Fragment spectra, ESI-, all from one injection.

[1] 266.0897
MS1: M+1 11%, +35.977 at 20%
(92.0248, 64) [C4H2N3-]
(108.0200, 76) [C4H2N3O-]
(108.9015, 45)
(133.0151, 172)
(135.0308, 999) [C5H3N4O-]
(150.0417, 339) [C5H4N5O-]
(176.0573, 54) [C7H6N5O- (loss of C3H6O3)]
(266.0890, 117) [C10H12N5O4- (precursor)]
ID: Likely formula C10H13N5O4 ([M-H]-, ion C10H12N5O4-). Class: Purine nucleosides. Estimated probability 1.00. It comes off at 231 s. CE 35.
Chance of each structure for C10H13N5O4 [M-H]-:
  2'-Deoxyguanosine, N=c1nc(O)c2ncn(C3CC(O)C(CO)O3)c2[nH]1 0.08
  NC1C(O)C(CO)OC1n1cnc2c(=O)[nH]cnc21 0.05
  Nc1nc2c(ncn2CC2(CO)OC2CO)c(=O)[nH]1 0.04
  something else 0.83

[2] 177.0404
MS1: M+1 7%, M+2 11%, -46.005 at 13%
(59.0135, 121) [C2H3O2-]
(72.0956, 76)
(81.0073, 69)
(87.0084, 999) [C3H3O3- (loss of C3H6O3)]
(129.0185, 89) [C5H5O4- (loss of CH4O2)]
(141.9254, 75)
ID: The ion is C6H9O6-. Estimated probability 1.00. It comes off at 231 s. CE 35.

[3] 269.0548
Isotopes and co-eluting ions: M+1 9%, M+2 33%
(53.0437, 61)
(67.0792, 55)
(78.0445, 57)
(87.0559, 72) [C3H7N2O-]
(115.0507, 190) [C4H7N2O2-]
(118.0166, 55)
(123.0104, 66)
(125.0350, 184) [C5H5N2O2-]
(135.0303, 114) [C4H7O5-]
(143.0458, 999) [C5H7N2O3-]
(216.1308, 67)
(233.0773, 121) [C8H13N2O6- (loss of HCl)]
(248.0326, 66)
ID: Likely formula C8H14N2O6 ([M+Cl]-, ion C8H14ClN2O6-). Estimated probability 0.93. It comes off at 234 s. CE 35.
Chance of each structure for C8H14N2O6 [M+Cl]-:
  O=CNCC(=O)NC1OC(CO)C(O)C1O 0.25
  O=CNCC(=O)NC1OCC(O)C(O)C1O (in silico) 0.10
  NC(=O)CN(C=O)C1OC(CO)C(O)C1O 0.06
  something else 0.59

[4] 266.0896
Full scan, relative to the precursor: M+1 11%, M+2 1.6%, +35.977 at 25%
(92.0249, 77) [C4H2N3-]
(103.9227, 50)
(108.0198, 113) [C4H2N3O-]
(108.9013, 140)
(117.0191, 94) [C4H5O4-]
(126.0307, 58) [C4H4N3O2-]
(133.0152, 294)
(135.0309, 999) [C5H3N4O-]
(150.0417, 767) [C5H4N5O-]
(176.0573, 98) [C7H6N5O- (loss of C3H6O3)]
(266.0892, 281) [C10H12N5O4- (precursor)]
ID: Likely formula C10H13N5O4 ([M-H]-, ion C10H12N5O4-). Class: Purine nucleosides. Estimated probability 1.00. It comes off at 236 s. CE 35.
Chance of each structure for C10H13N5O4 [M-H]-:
  2'-Deoxyguanosine, N=c1nc(O)c2ncn(C3CC(O)C(CO)O3)c2[nH]1 0.08
  NC1C(O)C(CO)OC1n1cnc2c(=O)[nH]cnc21 0.05
  Nc1nc2c(ncn2CC2(CO)OC2CO)c(=O)[nH]1 0.04
  something else 0.83

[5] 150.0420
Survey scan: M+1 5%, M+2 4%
(66.0094, 536)
(78.0093, 55) [C3N3- (loss of C2H4N2O)]
(90.0092, 49) [C4N3- (loss of CH4N2O)]
(107.0360, 81) [C4H3N4- (loss of HNCO)]
(108.0199, 86) [C4H2N3O- (loss of CH2N2)]
(126.0305, 240)
(133.0152, 999)
(150.0416, 240) [C5H4N5O- (precursor)]
ID: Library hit: guanine; C5H5N5O; [M-H]-; Nc1nc2nc[nH]c2c(=O)[nH]1. (Organoheterocyclic compounds > Imidazopyrimidines). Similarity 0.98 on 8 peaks. Co-elutes with scan 4, which gives this ion as a fragment: possibly formed in the source. It comes off at 237 s. CE 35.

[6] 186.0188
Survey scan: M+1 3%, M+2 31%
(110.8987, 216)
(125.9942, 217)
(133.0150, 903)
(150.0418, 999) [C5H4N5O- (loss of HCl)]
(176.0054, 175)
ID: The ion is C5H5ClN5O-. Estimated probability 0.98. It comes off at 239 s. CE 35.
Chance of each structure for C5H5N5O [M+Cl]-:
  guanine, Nc1nc(O)c2[nH]cnc2n1 0.35
  something else 0.65

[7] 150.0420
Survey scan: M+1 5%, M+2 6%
(66.0094, 522)
(78.0092, 53) [C3N3- (loss of C2H4N2O)]
(82.0407, 44) [C3H4N3- (loss of C2N2O)]
(107.0360, 80) [C4H3N4- (loss of HNCO)]
(108.0198, 124) [C4H2N3O- (loss of CH2N2)]
(126.0306, 190)
(133.0152, 999)
(150.0416, 275) [C5H4N5O- (precursor)]
ID: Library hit: guanine; C5H5N5O; [M-H]-; Nc1nc2nc[nH]c2c(=O)[nH]1. Belongs to Organoheterocyclic compounds / Imidazopyrimidines. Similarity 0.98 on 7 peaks. Co-elutes with scan 6, which gives this ion as a fragment: possibly formed in the source. It comes off at 241 s. CE 35.

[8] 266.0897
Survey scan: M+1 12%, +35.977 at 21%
(67.9749, 60)
(73.0290, 144) [C3H5O2-]
(84.0574, 61)
(92.0250, 74) [C4H2N3-]
(108.0198, 217) [C4H2N3O-]
(108.9014, 285)
(110.8985, 81)
(117.0188, 291) [C4H5O4-]
(126.0305, 102) [C4H4N3O2-]
(131.1337, 63)
(133.0150, 367)
(135.0308, 999) [C5H3N4O-]
(150.0416, 918) [C5H4N5O-]
(176.0573, 89) [C7H6N5O- (loss of C3H6O3)]
(266.0897, 452) [C10H12N5O4- (precursor)]
ID: Likely formula C10H13N5O4 ([M-H]-, ion C10H12N5O4-). Class: Purine nucleosides. Estimated probability 0.97. It comes off at 241 s. CE 35.
Chance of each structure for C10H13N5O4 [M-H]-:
  2'-Deoxyguanosine, N=c1nc(O)c2ncn(C3CC(O)C(CO)O3)c2[nH]1 0.08
  NC1C(O)C(CO)OC1n1cnc2c(=O)[nH]cnc21 0.05
  Nc1nc2c(ncn2CC2(CO)OC2CO)c(=O)[nH]1 0.04
  something else 0.83

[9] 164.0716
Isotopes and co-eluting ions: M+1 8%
(72.0088, 518) [C2H2NO2- (loss of C7H8)]
(113.0138, 106)
(113.9057, 108)
(147.0446, 999) [C9H7O2- (loss of NH3)]
(164.0714, 352) [C9H10NO2- (precursor)]
ID: Likely formula C9H11NO2 ([M-H]-, ion C9H10NO2-). Estimated probability 0.98. It comes off at 244 s. CE 35.
Chance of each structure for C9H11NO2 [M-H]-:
  Phenylalanine, NC(Cc1ccccc1)C(=O)O 0.32
  something else 0.68

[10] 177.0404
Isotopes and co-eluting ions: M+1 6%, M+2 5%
(57.0342, 80) [C3H5O-]
(59.0134, 126) [C2H3O2- acetate or sugar cross-ring ion]
(66.9988, 45)
(73.0290, 107) [C3H5O2-]
(87.0084, 999) [C3H3O3- (loss of C3H6O3)]
(114.9915, 66)
(119.9156, 53)
(127.1381, 54)
(129.0189, 80) [C5H5O4- (loss of CH4O2)]
(137.8242, 48)
(167.0495, 56)
ID: Putatively 2-keto-3-deoxy-d-gluconic acid (C6H10O6, [M-H]-): O=C(O)C(=O)CC(O)C(O)CO. Belongs to Keto acids and derivatives. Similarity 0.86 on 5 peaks. It comes off at 246 s. CE 35.

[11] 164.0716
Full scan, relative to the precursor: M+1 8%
(72.0088, 504) [C2H2NO2- (loss of C7H8)]
(87.9528, 43)
(91.0548, 69) [C7H7- from *Cc1ccccc1]
(100.8563, 45)
(147.0448, 999) [C9H7O2- (loss of NH3)]
(151.1176, 43)
(164.0710, 291) [C9H10NO2- (precursor)]
ID: [M-H]- of C9H11NO2: Phenylalanine, NC(Cc1ccccc1)C(=O)O. Class: Carboxylic acids and derivatives. Estimated probability 0.97. It comes off at 253 s. CE 35.
Chance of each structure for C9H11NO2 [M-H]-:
  Phenylalanine, NC(Cc1ccccc1)C(=O)O 0.97
  something else 0.03

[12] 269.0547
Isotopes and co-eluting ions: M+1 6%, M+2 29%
(67.0991, 52)
(82.9248, 50)
(92.0298, 60)
(115.0507, 215) [C4H7N2O2-]
(125.0354, 77) [C5H5N2O2-]
(138.0146, 51)
(143.0457, 999) [C5H7N2O3-]
(236.0701, 55)
(241.8042, 51)
(262.1124, 70)
ID: Likely formula C8H14N2O6 ([M+Cl]-, ion C8H14ClN2O6-). Estimated probability 0.92. It comes off at 255 s. CE 35.
Chance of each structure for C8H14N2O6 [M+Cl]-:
  O=CNCC(=O)NC1OC(CO)C(O)C1O 0.25
  O=CNCC(=O)NC1OCC(O)C(O)C1O (in silico) 0.10
  NC(=O)CN(C=O)C1OC(CO)C(O)C1O 0.06
  something else 0.59

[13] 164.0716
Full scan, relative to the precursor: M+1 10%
(72.0088, 475) [C2H2NO2- (loss of C7H8)]
(91.0548, 45) [C7H7- from *Cc1ccccc1]
(147.0448, 999) [C9H7O2- (loss of NH3)]
(164.0714, 333) [C9H10NO2- (precursor)]
ID: [M-H]- of C9H11NO2: Phenylalanine, NC(Cc1ccccc1)C(=O)O. Class: Carboxylic acids and derivatives. Estimated probability 0.96. It comes off at 257 s. CE 35.
Chance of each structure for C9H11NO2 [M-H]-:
  Phenylalanine, NC(Cc1ccccc1)C(=O)O 0.96
  something else 0.04

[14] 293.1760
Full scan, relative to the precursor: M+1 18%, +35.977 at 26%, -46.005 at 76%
(110.8985, 145)
(114.1135, 95)
(198.9557, 120)
(220.1464, 457) [C14H20O2-•]
(221.1544, 999) [C14H21O2- (loss of C3H4O2)]
(234.7356, 107)
(236.1052, 427) [C13H16O4-•]
ID: The ion is C17H25O4-. Estimated probability 1.00. It comes off at 261 s. CE 35.

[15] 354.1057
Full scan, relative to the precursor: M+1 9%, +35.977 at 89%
(56.9268, 62)
(72.0540, 68)
(108.9013, 102)
(110.8984, 170)
(133.0513, 58) [C6H5N4-]
(149.9986, 102)
(150.0054, 90)
(150.0120, 77)
(150.0419, 341) [C5H4N5O-]
(176.0573, 68) [C7H6N5O-]
(204.0523, 999) [C8H6N5O2-]
(282.0836, 273) [C10H12N5O5- (loss of C3H4O2)]
(336.0949, 143)
ID: Likely formula C13H17N5O7 ([M-H]-, ion C13H16N5O7-). Class: Purine nucleosides. Estimated probability 0.95. It comes off at 265 s. CE 35.
Chance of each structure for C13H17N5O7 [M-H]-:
  CC1(O)Nc2nc3c(ncn3C3OC(CO)C(O)C3O)c(=O)n2C1O 0.12
  CC(=O)C(O)Nc1nc2c(ncn2C2OC(CO)C(O)C2O)c(=O)[nH]1 (in silico) 0.06
  CC1(O)C(O)Nc2nc3c(ncn3C3OC(CO)C(O)C3O)c(=O)n21 0.03
  something else 0.79

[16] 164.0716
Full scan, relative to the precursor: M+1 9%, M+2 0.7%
(72.0088, 514) [C2H2NO2- (loss of C7H8)]
(91.0549, 66) [C7H7- from *Cc1ccccc1]
(147.0448, 999) [C9H7O2- (loss of NH3)]
(164.0714, 389) [C9H10NO2- (precursor)]
ID: [M-H]- of C9H11NO2: Phenylalanine, NC(Cc1ccccc1)C(=O)O. Class: Carboxylic acids and derivatives. Estimated probability 0.97. It comes off at 265 s. CE 35.
Chance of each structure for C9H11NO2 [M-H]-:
  Phenylalanine, NC(Cc1ccccc1)C(=O)O 0.97
  something else 0.03

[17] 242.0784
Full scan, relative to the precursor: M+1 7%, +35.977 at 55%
(59.0135, 999) [C2H3O2-]
(61.9879, 127)
(92.9274, 181)
(94.9245, 152)
(153.0301, 96) [C6H5N2O3- (loss of C3H7NO2)]
(166.7952, 43)
(173.8795, 49)
(184.7859, 41)
ID: The ion is C9H12N3O5-. Estimated probability 0.99. It comes off at 267 s. CE 35.

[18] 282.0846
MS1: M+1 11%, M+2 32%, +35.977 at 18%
(61.9880, 999)
(67.9152, 40)
(108.9016, 77)
(110.8987, 83)
(133.0149, 204)
(150.0417, 611) [C5H4N5O-]
(272.1011, 42)
(282.0842, 67) [C10H12N5O5- (precursor)]
ID: The ion is C10H12N5O5-. Estimated probability 0.99. It comes off at 267 s. CE 35.

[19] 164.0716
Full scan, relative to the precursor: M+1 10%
(72.0088, 461) [C2H2NO2- (loss of C7H8)]
(91.0548, 71) [C7H7- from *Cc1ccccc1]
(128.0349, 172)
(147.0447, 999) [C9H7O2- (loss of NH3)]
(164.0712, 400) [C9H10NO2- (precursor)]
ID: [M-H]- of C9H11NO2: Phenylalanine, NC(Cc1ccccc1)C(=O)O. Class: Carboxylic acids and derivatives. Estimated probability 0.94. It comes off at 271 s. CE 35.
Chance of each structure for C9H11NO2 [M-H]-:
  Phenylalanine, NC(Cc1ccccc1)C(=O)O 0.94
  something else 0.06

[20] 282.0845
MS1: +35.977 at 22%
(57.9027, 42)
(59.0134, 44) [C2H3O2-]
(61.9880, 999)
(108.0198, 67) [C4H2N3O-]
(108.9013, 53)
(110.8988, 45)
(133.0151, 242)
(150.0417, 803) [C5H4N5O-]
(282.0839, 73) [C10H12N5O5- (precursor)]
ID: The ion is C10H12N5O5-. Estimated probability 0.99. It comes off at 272 s. CE 35.

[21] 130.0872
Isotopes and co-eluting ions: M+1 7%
(59.0429, 16)
(83.0508, 16) [C5H7O- (loss of CH5NO)]
(84.0813, 18) [C5H10N- (loss of CH2O2)]
(85.0504, 13)
(130.0869, 999) [C6H12NO2- (precursor)]
ID: The ion is C6H12NO2-. Estimated probability 0.91. It comes off at 274 s. CE 35.

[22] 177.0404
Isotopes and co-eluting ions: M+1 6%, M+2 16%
(52.0443, 126)
(59.0134, 245) [C2H3O2-]
(87.0083, 999) [C3H3O3- (loss of C3H6O3)]
(132.8705, 127)
ID: Likely formula C6H10O6 ([M-H]-, ion C6H9O6-). Estimated probability 0.98. It comes off at 275 s. CE 35.
Chance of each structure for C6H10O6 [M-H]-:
  2-keto-3-deoxy-d-gluconic acid, O=C(O)C(=O)CC(O)C(O)CO 0.32
  Glucosone, O=CC(=O)C(O)C(O)C(O)CO 0.22
  2,4-dihydroxy-5-(hydroxymethyl)oxolane-2-carboxylic acid, O=C(O)C1(O)CC(O)C(CO)O1 0.06
  something else 0.40

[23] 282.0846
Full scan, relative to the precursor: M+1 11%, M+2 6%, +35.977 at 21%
(61.9880, 272)
(107.0358, 41) [C4H3N4-]
(108.0199, 106) [C4H2N3O-]
(133.0151, 340)
(150.0417, 999) [C5H4N5O- from *n1cnc2c(=O)nc(N)[nH]c21]
(282.0836, 102) [C10H12N5O5- (precursor)]
ID: Putatively Guanosine (C10H13N5O5, [M-H]-): Nc1nc(=O)c2ncn(C3OC(CO)C(O)C3O)c2[nH]1. Belongs to Nucleosides, nucleotides, and analogues / Purine nucleosides. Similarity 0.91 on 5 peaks. It comes off at 276 s. CE 35.

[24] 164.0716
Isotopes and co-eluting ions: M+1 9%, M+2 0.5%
(72.0088, 478) [C2H2NO2- (loss of C7H8)]
(91.0549, 67) [C7H7- from *Cc1ccccc1]
(147.0447, 999) [C9H7O2- (loss of NH3)]
(164.0712, 389) [C9H10NO2- (precursor)]
ID: [M-H]- of C9H11NO2: Phenylalanine, NC(Cc1ccccc1)C(=O)O. Class: Carboxylic acids and derivatives. Estimated probability 0.97. It comes off at 281 s. CE 35.
Chance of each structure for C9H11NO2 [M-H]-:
  Phenylalanine, NC(Cc1ccccc1)C(=O)O 0.97
  something else 0.03

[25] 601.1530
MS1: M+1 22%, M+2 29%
(150.0417, 372) [C5H4N5O-]
(282.0840, 999)
(318.0606, 165)
ID: The ion is C20H26ClN10O10-. Another ion of the same compound would help confirm this. Estimated probability 0.96. It comes off at 282 s. CE 35.

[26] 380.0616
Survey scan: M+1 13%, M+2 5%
(133.0152, 150)
(150.0416, 999) [C5H4N5O-]
(282.0840, 655) [C10H12N5O5- (loss of H3PO4)]
ID: Ion C10H15N5O9P-; neutral C10H16N5O9P, RDBE 6; structure open. It comes off at 283 s. CE 35.

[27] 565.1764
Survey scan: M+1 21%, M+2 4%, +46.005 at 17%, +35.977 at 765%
(133.0152, 51)
(150.0417, 838) [C5H4N5O-]
(282.0839, 999)
ID: The ion is C20H25N10O10-. Estimated probability 0.99. It comes off at 286 s. CE 35.

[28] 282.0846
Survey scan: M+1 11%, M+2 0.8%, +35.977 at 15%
(108.0200, 66) [C4H2N3O-]
(126.0305, 77) [C4H4N3O2-]
(133.0152, 334)
(150.0417, 999) [C5H4N5O- from *n1cnc2c(=O)nc(N)[nH]c21]
(282.0840, 125) [C10H12N5O5- (precursor)]
ID: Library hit: Guanosine; C10H13N5O5; [M-H]-; Nc1nc(=O)c2ncn(C3OC(CO)C(O)C3O)c2[nH]1. Belongs to Nucleosides, nucleotides, and analogues > Purine nucleosides. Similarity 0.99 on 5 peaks. May be an in-source fragment of scan 26. It comes off at 287 s. CE 35.

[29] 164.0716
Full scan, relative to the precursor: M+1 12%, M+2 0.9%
(72.0087, 428) [C2H2NO2- (loss of C7H8)]
(73.0957, 51)
(91.0548, 50) [C7H7- from *Cc1ccccc1]
(115.0973, 45)
(134.1754, 48)
(147.0447, 999) [C9H7O2- (loss of NH3)]
(164.0711, 325) [C9H10NO2- (precursor)]
ID: [M-H]- of C9H11NO2: Phenylalanine, NC(Cc1ccccc1)C(=O)O. Class: Carboxylic acids and derivatives. Estimated probability 0.97. It comes off at 287 s. CE 35.
Chance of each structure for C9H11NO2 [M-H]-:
  Phenylalanine, NC(Cc1ccccc1)C(=O)O 0.97
  something else 0.03

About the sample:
Organism: Vibrio cholerae
Mass spectrometer: Thermo Fusion Orbitrap
Study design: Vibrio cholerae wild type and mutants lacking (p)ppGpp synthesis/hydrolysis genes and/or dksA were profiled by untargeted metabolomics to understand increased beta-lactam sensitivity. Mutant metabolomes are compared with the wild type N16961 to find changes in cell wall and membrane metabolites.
Material: bacterial cells
Strain: N16961 background
Method: hilic neg
Run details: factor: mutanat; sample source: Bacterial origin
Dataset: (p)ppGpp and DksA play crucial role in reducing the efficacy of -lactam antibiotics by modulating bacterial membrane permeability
